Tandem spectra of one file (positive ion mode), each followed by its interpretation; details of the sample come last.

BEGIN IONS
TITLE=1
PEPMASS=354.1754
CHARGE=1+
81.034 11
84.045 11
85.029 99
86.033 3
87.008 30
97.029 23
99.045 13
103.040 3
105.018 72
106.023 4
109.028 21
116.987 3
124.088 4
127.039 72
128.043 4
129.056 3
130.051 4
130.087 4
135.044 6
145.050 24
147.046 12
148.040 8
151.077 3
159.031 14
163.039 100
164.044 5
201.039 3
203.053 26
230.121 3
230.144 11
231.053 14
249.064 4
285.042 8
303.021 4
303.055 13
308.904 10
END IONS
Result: C14H28NO9+; most likely C14H24O9 as [M+NH4]+. No structure assigned. (p = 0.94). Observed at 150 s.
Peaks: 163.039: C9H7O3+ | 159.031: C9H5NO2+• | 145.050: C6H9O4+ | 135.044: C8H7O2+ | 127.039: C6H7O3+ | 109.028: C6H5O2+ | 105.018: C3H5O4+ | 99.045: C5H7O2+ | 97.029: C5H5O2+ | 87.008: C3H3O3+ | 85.029: C4H5O2+ | 81.034: C5H5O+
Possible structures for C14H24O9 [M+NH4]+ (probability): CC(C)CCOC1OC(COC(=O)CC(=O)O)C(O)C(O)C1O (in silico): 0.07 | CCCCCOC1OC(COC(=O)CC(=O)O)C(O)C(O)C1O (in silico): 0.05 | other: 0.88

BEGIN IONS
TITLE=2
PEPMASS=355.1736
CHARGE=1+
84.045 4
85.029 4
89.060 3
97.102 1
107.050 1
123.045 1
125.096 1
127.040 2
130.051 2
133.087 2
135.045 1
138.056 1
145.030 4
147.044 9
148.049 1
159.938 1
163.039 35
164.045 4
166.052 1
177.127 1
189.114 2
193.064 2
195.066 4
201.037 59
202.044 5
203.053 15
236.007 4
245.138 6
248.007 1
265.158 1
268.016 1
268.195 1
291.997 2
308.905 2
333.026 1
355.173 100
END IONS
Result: C16H28NaO7+; most likely C16H28O7 as [M+Na]+. No structure assigned. (p = 0.91). Observed at 136 s.
Peaks: 355.173: C16H28NaO7+ precursor | 245.138: C12H21O5+ | 203.053: C6H12NaO6+ | 201.037: C6H10NaO6+ | 195.066: C10H11O4+ | 163.039: C9H7O3+ | 147.044: C9H7O2+ | 89.060: C4H9O2+ | 85.029: C4H5O2+

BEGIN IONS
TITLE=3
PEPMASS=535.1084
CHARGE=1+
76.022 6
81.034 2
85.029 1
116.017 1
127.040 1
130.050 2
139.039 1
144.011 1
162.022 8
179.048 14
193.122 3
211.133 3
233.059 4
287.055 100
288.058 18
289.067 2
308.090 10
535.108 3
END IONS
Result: Formula C24H22O14, ion [M+H]+. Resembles Luteolin 7-O-(6''-malonylglucoside) (O=C(O)CC(=O)OCC1OC(Oc2cc(O)c3c(=O)cc(-c4ccc(O)c(O)c4)oc3c2)C(O)C(O)C1O) but not peak for peak; possibly an isomer. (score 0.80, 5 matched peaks). Observed at 139 s.
Peaks: 535.108: C24H23O14+ precursor | 287.055: C15H11O6+ | 85.029: C4H5O2+

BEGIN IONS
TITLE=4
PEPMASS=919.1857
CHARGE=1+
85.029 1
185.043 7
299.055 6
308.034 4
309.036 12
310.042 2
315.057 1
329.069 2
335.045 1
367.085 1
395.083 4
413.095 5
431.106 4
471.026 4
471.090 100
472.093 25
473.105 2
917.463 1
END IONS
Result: Ion formula C42H40NaO22+; adduct and structure open. (p = 0.98). Observed at 164 s.
Peaks: 471.090: C21H20NaO11+ | 309.036: C15H10NaO6+ | 299.055: C16H11O6+ | 185.043: C6H10NaO5+

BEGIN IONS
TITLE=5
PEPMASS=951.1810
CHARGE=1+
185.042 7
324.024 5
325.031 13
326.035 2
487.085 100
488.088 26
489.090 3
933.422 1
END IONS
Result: Ion formula C42H40NaO24+; adduct and structure open. Class: Flavonoids. (p = 0.98). Observed at 153 s.
Peaks: 487.085: C21H20NaO12+ | 325.031: C15H10NaO7+ | 185.042: C6H10NaO5+

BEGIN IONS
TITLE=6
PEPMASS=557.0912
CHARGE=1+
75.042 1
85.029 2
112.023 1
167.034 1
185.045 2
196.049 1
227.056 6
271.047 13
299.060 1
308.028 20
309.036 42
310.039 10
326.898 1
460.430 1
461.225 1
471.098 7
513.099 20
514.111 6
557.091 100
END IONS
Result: C24H22NaO14+; most likely C24H22O14 as [M+Na]+. No structure assigned. (p = 0.97). Observed at 173 s.
Peaks: 557.091: C24H22NaO14+ precursor | 513.099: C23H22NaO12+ loss of CO2 | 309.036: C15H10NaO6+ | 308.028: C15H9NaO6+• | 185.045: C8H9O5+ | 85.029: C4H5O2+
Possible structures for C24H22O14 [M+Na]+ (probability): UNII-Y21Y84KXUM, O=C(O)CC(=O)OCC1OC(Oc2c(-c3ccc(O)cc3)oc3cc(O)cc(O)c3c2=O)C(O)C(O)C1O: 0.49 | O=C(O)CC(=O)OC1C(O)C(CO)OC(Oc2c(-c3ccc(O)cc3)oc3cc(O)cc(O)c3c2=O)C1O: 0.13 | O=C(O)CC(=O)OC1C(CO)OC(Oc2c(-c3ccc(O)cc3)oc3cc(O)cc(O)c3c2=O)C(O)C1O: 0.11 | other: 0.27

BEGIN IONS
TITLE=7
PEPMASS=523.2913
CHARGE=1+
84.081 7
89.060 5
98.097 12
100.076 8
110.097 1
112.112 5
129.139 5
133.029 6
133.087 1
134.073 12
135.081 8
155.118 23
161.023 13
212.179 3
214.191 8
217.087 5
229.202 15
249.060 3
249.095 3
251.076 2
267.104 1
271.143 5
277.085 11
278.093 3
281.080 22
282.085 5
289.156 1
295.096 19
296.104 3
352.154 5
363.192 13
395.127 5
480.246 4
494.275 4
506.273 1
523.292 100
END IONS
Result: C29H39N4O5+; most likely C29H38N4O5 as [M+H]+. No structure assigned. (p = 0.94). Observed at 136 s.
Peaks: 523.292: C29H39N4O5+ precursor | 363.192: C19H27N2O5+ | 352.154: C21H22NO4+ | 281.080: C17H13O4+ | 278.093: C16H12N3O2+ | 277.085: C18H13O3+ | 271.143: C16H19N2O2+ | 229.202: C11H25N4O+ | 217.087: C13H13O3+ | 214.191: C11H24N3O+ | 161.023: C9H5O3+ | 155.118: C8H15N2O+ | 135.081: C9H11O+ | 134.073: C9H10O+• | 133.029: C8H5O2+ | 129.139: C7H17N2+ | 112.112: C7H14N+ | 110.097: C7H12N+ | 100.076: C5H10NO+ | 98.097: C6H12N+ | 84.081: C5H10N+
Possible structures for C29H38N4O5 [M+H]+ (probability): Ephedradine B, COc1cc(C2Oc3ccc4cc3C2C(=O)N2CCCCNCCCNC4CC(O)=NCCC2)ccc1O: 0.11 | COc1cc2cc3c1OC(c1ccc(O)cc1)C3C(=O)N1CCCCNCCCNC2CC(=O)NCCC1: 0.06 | COc1ccc(C2Oc3c(O)cc4cc3C2C(=O)N2CCCCNCCCNC4CC(=O)NCCC2)cc1 (in silico): 0.05 | other: 0.78

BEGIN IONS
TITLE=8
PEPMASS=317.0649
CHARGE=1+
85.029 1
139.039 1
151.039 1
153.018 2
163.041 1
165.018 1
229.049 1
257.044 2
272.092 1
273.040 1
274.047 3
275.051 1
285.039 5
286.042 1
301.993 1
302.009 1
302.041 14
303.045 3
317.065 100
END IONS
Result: C16H12O7, seen as [M+H]+. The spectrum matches Tamarixetin, COc1ccc(-c2oc3cc(O)cc(O)c3c(=O)c2O)cc1O (MSI level 2). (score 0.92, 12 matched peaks). Observed at 165 s.
Peaks: 317.065: C16H13O7+ precursor | 302.041: C15H10O7+• | 285.039: C15H9O6+ loss of CH4O | 274.047: C14H10O6+• | 273.040: C14H9O6+ loss of C2H4O | 257.044: C14H9O5+ loss of C2H4O2 | 229.049: C13H9O4+ loss of C3H4O3 | 165.018: C8H5O4+ | 153.018: C7H5O4+ | 151.039: C8H7O3+ | 139.039: C7H7O3+

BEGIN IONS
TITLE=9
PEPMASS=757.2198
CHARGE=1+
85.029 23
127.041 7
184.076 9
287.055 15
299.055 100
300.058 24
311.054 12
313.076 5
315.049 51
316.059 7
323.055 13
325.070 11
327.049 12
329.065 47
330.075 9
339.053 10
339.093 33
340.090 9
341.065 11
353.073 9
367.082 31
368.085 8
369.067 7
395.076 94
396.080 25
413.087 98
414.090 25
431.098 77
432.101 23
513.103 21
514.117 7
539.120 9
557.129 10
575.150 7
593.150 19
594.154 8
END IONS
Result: Ion formula C33H41O20+; adduct and structure open. (p = 1.00). Observed at 158 s.
Peaks: 593.150: C27H29O15+ | 431.098: C21H19O10+ | 413.087: C21H17O9+ | 395.076: C21H15O8+ | 369.067: C12H17O13+ | 367.082: C20H15O7+ | 353.073: C12H17O12+ | 341.065: C18H13O7+ | 339.093: C12H19O11+ | 329.065: C17H13O7+ | 327.049: C17H11O7+ | 325.070: C18H13O6+ | 323.055: C18H11O6+ | 315.049: C16H11O7+ | 313.076: C10H17O11+ | 311.054: C17H11O6+ | 299.055: C16H11O6+ | 287.055: C15H11O6+ | 85.029: C4H5O2+

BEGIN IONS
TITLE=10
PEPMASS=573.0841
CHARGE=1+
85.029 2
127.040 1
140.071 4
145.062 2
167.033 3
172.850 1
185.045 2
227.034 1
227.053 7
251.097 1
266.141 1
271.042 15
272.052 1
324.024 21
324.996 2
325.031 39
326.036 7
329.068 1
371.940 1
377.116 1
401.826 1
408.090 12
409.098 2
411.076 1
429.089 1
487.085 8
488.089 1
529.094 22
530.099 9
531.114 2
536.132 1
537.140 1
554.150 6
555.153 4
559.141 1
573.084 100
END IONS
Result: Formula C24H22O15, ion [M+Na]+. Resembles Quercetin 3-O-malonylglucoside (O=C(O)CC(=O)OCC1OC(Oc2c(-c3ccc(O)c(O)c3)oc3cc(O)cc(O)c3c2=O)C(O)C(O)C1O) but not peak for peak; possibly an isomer. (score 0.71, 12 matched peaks). Observed at 160 s.
Peaks: 573.084: C24H22NaO15+ precursor | 529.094: C23H22NaO13+ loss of CO2 | 487.085: C21H20NaO12+ loss of C3H2O3 | 325.031: C15H10NaO7+ | 324.024: C15H9NaO7+• | 271.042: C9H12NaO8+ | 227.053: C8H12NaO6+ | 185.045: C8H9O5+ | 167.033: C8H7O4+

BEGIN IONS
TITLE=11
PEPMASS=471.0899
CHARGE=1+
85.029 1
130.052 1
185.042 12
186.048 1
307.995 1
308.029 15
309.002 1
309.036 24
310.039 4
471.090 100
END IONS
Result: Ion formula C21H20NaO11+; adduct and structure open. Class: Flavonoids. (p = 0.99). Observed at 164 s.
Peaks: 471.090: C21H20NaO11+ precursor | 309.036: C15H10NaO6+ | 308.029: C15H9NaO6+• | 185.042: C6H10NaO5+

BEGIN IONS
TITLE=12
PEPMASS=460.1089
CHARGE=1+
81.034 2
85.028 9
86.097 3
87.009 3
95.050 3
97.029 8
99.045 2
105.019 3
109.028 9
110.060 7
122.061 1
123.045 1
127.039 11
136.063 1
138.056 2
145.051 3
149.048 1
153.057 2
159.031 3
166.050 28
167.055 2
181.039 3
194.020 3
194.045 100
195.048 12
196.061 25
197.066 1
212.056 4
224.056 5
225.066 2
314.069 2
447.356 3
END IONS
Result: Ion formula C18H22NO13+; adduct and structure open. (p = 1.00). Observed at 140 s.
Peaks: 224.056: C10H10NO5+ | 212.056: C9H10NO5+ | 196.061: C9H10NO4+ | 194.045: C9H8NO4+ | 166.050: C8H8NO3+ | 127.039: C6H7O3+ | 110.060: C6H8NO+ | 109.028: C6H5O2+ | 97.029: C5H5O2+ | 85.028: C4H5O2+

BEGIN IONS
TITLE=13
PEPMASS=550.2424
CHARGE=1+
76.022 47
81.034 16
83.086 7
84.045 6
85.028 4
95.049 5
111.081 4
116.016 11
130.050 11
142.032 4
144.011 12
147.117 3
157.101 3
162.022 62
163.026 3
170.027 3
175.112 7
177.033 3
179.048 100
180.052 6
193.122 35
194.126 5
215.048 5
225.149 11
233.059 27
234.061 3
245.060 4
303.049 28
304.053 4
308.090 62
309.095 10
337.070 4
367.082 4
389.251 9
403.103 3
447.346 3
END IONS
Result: C23H40N3O10S+; most likely C23H39N3O10S as [M+H]+. No structure assigned. Class: Carboxylic acids and derivatives. (p = 0.94). Observed at 167 s.
Peaks: 367.082: C12H19N2O9S+ | 337.070: C11H17N2O8S+ | 308.090: C10H18N3O6S+ | 303.049: C7H15N2O9S+ | 225.149: C13H21O3+ | 215.048: C8H11N2O3S+ | 193.122: C12H17O2+ | 175.112: C12H15O+ | 162.022: C5H8NO3S+ | 144.011: C5H6NO2S+ | 130.050: C5H8NO3+ | 116.016: C4H6NOS+ | 111.081: C7H11O+ | 95.049: C6H7O+ | 85.028: C4H5O2+ | 84.045: C4H6NO+ | 83.086: C6H11+ | 81.034: C5H5O+ | 76.022: C2H6NS+

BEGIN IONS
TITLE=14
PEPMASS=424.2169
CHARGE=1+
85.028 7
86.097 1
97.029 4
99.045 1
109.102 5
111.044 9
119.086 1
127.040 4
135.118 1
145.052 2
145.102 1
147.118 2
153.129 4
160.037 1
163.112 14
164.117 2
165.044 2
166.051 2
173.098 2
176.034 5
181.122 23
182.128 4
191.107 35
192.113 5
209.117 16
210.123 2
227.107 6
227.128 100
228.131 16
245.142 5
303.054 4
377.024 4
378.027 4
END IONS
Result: C18H34NO10+; most likely C18H30O10 as [M+NH4]+. No structure assigned. (p = 0.96). Observed at 152 s.
Peaks: 227.128: C12H19O4+ | 227.107: C15H15O2+ | 209.117: C12H17O3+ | 191.107: C12H15O2+ | 181.122: C11H17O2+ | 176.034: C9H6NO3+ | 163.112: C11H15O+ | 111.044: C6H7O2+ | 109.102: C8H13+ | 85.028: C4H5O2+

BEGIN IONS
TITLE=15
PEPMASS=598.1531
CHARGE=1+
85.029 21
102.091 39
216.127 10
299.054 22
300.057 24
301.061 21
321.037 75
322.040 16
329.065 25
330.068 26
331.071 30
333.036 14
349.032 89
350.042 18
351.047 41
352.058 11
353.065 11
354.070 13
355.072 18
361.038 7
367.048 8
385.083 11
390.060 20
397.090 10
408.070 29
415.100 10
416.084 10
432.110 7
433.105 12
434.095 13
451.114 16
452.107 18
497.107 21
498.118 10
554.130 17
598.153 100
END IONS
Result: C27H29NNaO13+; most likely C27H29NO13 as [M+Na]+. No structure assigned. (p = 0.90). Observed at 135 s.
Peaks: 598.153: C27H29NNaO13+ precursor | 452.107: C22H21NaO9+• | 432.110: C15H23NNaO12+ | 416.084: C16H18NO12+ | 415.100: C19H20NaO9+ | 397.090: C19H18NaO8+ | 390.060: C19H13NNaO7+ | 367.048: C10H16NaO13+ | 361.038: C11H14NaO12+ | 354.070: C17H15NaO7+• | 353.065: C19H13O7+ | 352.058: C19H12O7+• | 351.047: C17H12NaO7+ | 350.042: C19H10O7+• | 349.032: C17H10NaO7+ | 333.036: C17H10NaO6+ | 330.068: C9H16NO12+ | 321.037: C16H10NaO6+ | 299.054: C16H11O6+ | 102.091: C5H12NO+ | 85.029: C4H5O2+

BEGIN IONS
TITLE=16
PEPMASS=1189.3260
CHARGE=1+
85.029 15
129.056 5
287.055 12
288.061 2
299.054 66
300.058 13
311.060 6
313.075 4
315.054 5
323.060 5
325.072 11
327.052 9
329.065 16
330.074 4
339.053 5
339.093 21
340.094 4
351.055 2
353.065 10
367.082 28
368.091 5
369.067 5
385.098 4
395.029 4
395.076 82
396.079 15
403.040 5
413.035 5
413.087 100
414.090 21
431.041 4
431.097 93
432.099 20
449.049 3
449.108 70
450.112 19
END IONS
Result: Ion formula C54H61O30+; adduct and structure open. (p = 0.99). Observed at 167 s.
Peaks: 449.108: C21H21O11+ | 431.097: C21H19O10+ | 413.087: C21H17O9+ | 413.035: C16H13O13+ | 395.076: C21H15O8+ | 369.067: C12H17O13+ | 367.082: C20H15O7+ | 353.065: C19H13O7+ | 339.093: C12H19O11+ | 329.065: C17H13O7+ | 325.072: C18H13O6+ | 323.060: C11H15O11+ | 311.060: C10H15O11+ | 299.054: C16H11O6+ | 287.055: C15H11O6+ | 85.029: C4H5O2+

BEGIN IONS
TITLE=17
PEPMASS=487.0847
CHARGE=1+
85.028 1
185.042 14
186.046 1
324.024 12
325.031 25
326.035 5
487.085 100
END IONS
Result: Ion formula C21H20NaO12+; adduct and structure open. (p = 1.00). Observed at 153 s.
Peaks: 487.085: C21H20NaO12+ precursor | 325.031: C15H10NaO7+ | 324.024: C15H9NaO7+• | 185.042: C6H10NaO5+

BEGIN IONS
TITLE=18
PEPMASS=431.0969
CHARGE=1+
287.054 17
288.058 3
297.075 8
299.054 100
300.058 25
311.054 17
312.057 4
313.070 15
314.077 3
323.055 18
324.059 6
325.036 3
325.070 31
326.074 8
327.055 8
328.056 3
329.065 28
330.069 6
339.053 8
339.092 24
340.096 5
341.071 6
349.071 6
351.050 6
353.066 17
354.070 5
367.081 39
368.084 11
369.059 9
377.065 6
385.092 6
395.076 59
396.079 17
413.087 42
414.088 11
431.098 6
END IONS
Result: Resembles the [M+H-H2O]+ spectrum of a known compound (O=C1c2c(O)cc(O)cc2OC(c2ccc(O)c(OC3OC(CO)C(O)C(O)C3O)c2)C1O, m/z 449.1078); the precursor differs by -H2O. That gives C21H19O10+. Treat the relationship as a lead only. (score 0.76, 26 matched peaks) Co-elutes with scan 16, which gives this ion as a fragment: possibly formed in the source. Observed at 164 s.
Peaks: 431.098: C21H19O10+ precursor | 413.087: C21H17O9+ loss of H2O | 395.076: C21H15O8+ loss of 2 H2O | 377.065: C21H13O7+ loss of 3 H2O | 367.081: C20H15O7+ loss of CH2O2 + H2O | 353.066: C19H13O7+ loss of C2H6O3 | 349.071: C20H13O6+ loss of CH6O4 | 329.065: C17H13O7+ | 325.070: C18H13O6+ | 313.070: C17H13O6+ | 311.054: C17H11O6+ | 299.054: C16H11O6+ | 297.075: C17H13O5+ | 287.054: C15H11O6+

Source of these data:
Organism: Zea mays
Acquired on: Q-Exactive
Study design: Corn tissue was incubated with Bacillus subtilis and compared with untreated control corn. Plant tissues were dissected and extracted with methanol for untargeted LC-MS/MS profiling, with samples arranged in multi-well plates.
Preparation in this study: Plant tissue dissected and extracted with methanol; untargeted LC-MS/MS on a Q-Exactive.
Run details: material: corn plant tissue; extract: methanol; treatment: untreated control
Title: Corn-Bacillus Interaction V
Accession: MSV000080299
